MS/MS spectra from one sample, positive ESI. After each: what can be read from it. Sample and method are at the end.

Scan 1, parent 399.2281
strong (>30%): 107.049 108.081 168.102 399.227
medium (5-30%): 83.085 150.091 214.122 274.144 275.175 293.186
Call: Likely formula C23H30N2O4 ([M+H]+, ion C23H31N2O4+). Estimated probability 0.82. It comes off at 339 s.
Annotated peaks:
399.227: C23H31N2O4+ (precursor)
293.186: C16H25N2O3+ loss of C7H6O
275.175: C16H23N2O2+ loss of C7H8O2
274.144: C16H20NO3+ loss of C7H11NO
214.122: C14H16NO+ loss of C9H15NO3
168.102: C9H14NO2+
150.091: C9H12NO+
108.081: C7H10N+
107.049: C7H7O+
83.085: C6H11+

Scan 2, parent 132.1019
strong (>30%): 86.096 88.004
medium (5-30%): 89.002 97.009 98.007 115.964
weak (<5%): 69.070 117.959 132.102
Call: Likely formula C6H13NO2 ([M+H]+, ion C6H14NO2+). Estimated probability 1.00. It comes off at 334 s.
Annotated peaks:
132.102: C6H14NO2+ (precursor)
86.096: C5H12N+ loss of CH2O2
69.070: C5H9+ loss of CH5NO2
Possible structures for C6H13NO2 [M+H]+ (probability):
Leucine, CC(C)CC(N)C(=O)O 13%
Isoleucine, CCC(C)C(N)C(=O)O 6%
Norleucine, CCCCC(N)C(=O)O 4%
something else 77%

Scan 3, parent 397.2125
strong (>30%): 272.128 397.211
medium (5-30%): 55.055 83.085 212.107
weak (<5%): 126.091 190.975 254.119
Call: Composition C23H29N2O4+; not identified further. Estimated probability 0.98. It comes off at 340 s.
Annotated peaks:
397.211: C23H29N2O4+ (precursor)
272.128: C16H18NO3+ loss of C7H11NO
212.107: C14H14NO+ loss of C9H15NO3
126.091: C7H12NO+
83.085: C6H11+
55.055: C4H7+

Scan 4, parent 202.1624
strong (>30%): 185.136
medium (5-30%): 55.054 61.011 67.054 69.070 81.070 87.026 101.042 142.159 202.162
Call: Likely formula C11H23NS ([M+H]+, ion C11H24NS+). Estimated probability 0.92. It comes off at 332 s.
Annotated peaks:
202.162: C11H24NS+ (precursor)
185.136: C11H21S+ loss of NH3
142.159: C9H20N+ loss of C2H4S
101.042: C5H9S+ loss of C6H15N
87.026: C4H7S+ loss of C7H17N
81.070: C6H9+ loss of C5H15NS
69.070: C5H9+ loss of C6H15NS
67.054: C5H7+ loss of C6H17NS
61.011: C2H5S+ loss of C9H19N
55.054: C4H7+ loss of C7H17NS
Possible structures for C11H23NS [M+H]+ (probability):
2-octyl-1,3-thiazolidine, CCCCCCCCC1NCCS1 25%
something else 75%

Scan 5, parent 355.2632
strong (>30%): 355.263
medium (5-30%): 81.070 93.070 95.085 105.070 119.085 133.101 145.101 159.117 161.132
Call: Composition C24H35O2+; not identified further. Possibly formed in the source. Estimated probability 1.00. It comes off at 337 s.
Annotated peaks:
355.263: C24H35O2+ (precursor)
161.132: C12H17+ loss of C12H18O2
159.117: C12H15+ loss of C12H20O2
145.101: C11H13+
133.101: C10H13+
119.085: C9H11+
105.070: C8H9+
95.085: C7H11+
93.070: C7H9+
81.070: C6H9+

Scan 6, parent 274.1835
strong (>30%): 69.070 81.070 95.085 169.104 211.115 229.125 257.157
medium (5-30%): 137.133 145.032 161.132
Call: Composition C14H28NO2S+; not identified further. Estimated probability 0.93. It comes off at 333 s.
Annotated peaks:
257.157: C14H25O2S+ loss of NH3
229.125: C12H21O2S+ loss of C2H7N
211.115: C12H19OS+ loss of C2H9NO
169.104: C10H17S+ loss of C4H11NO2
161.132: C12H17+ loss of C2H11NO2S
145.032: C6H9O2S+ loss of C8H19N
137.133: C10H17+ loss of C4H11NO2S
95.085: C7H11+ loss of C7H17NO2S
81.070: C6H9+ loss of C8H19NO2S
69.070: C5H9+

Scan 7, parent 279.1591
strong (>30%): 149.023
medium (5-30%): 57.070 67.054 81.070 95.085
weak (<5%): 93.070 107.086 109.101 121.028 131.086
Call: [M+H]+ of C16H22O4. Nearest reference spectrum Dibutyl phthalate, CCCCOC(=O)c1ccccc1C(=O)OCCCC; the fit is partial, so an isomer is as likely. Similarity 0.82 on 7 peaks. It comes off at 338 s.
Annotated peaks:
149.023: C8H5O3+ loss of C8H18O
131.086: C10H11+ loss of C6H12O4
121.028: C7H5O2+ loss of C9H18O2
109.101: C8H13+ loss of C8H10O4
95.085: C7H11+ loss of C9H12O4
81.070: C6H9+ loss of C10H14O4
67.054: C5H7+
57.070: C4H9+

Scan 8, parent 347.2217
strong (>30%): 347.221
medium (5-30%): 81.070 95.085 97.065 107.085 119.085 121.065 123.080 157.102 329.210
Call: Likely formula C21H30O4 ([M+H]+, ion C21H31O4+). Estimated probability 0.95. It comes off at 332 s.
Annotated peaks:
347.221: C21H31O4+ (precursor)
157.102: C12H13+ loss of C9H18O4
123.080: C8H11O+
121.065: C8H9O+
119.085: C9H11+
107.085: C8H11+
97.065: C6H9O+
95.085: C7H11+
81.070: C6H9+
Possible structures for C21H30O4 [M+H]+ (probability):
CC12CCC(=O)CC1=CCC1C2C(O)CC2(C)C(C(=O)CO)CCC12 47%
CC12CCC(=O)C=C1CCC1(C)C3CCC(C(=O)CO)C3CC(O)C21 8%
21-Deoxycortisol, CC(=O)C1(O)CCC2C3CCC4=CC(=O)CCC4(C)C3C(O)CC21C 5%
18-Hydroxy-11-deoxycorticosterone, CC12CCC(=O)C=C1CCC1C2CCC2(CO)C(C(=O)CO)CCC12 4%
something else 36%

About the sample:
Organism or sample type: Mus musculus
Acquired on: Q Exactive
Study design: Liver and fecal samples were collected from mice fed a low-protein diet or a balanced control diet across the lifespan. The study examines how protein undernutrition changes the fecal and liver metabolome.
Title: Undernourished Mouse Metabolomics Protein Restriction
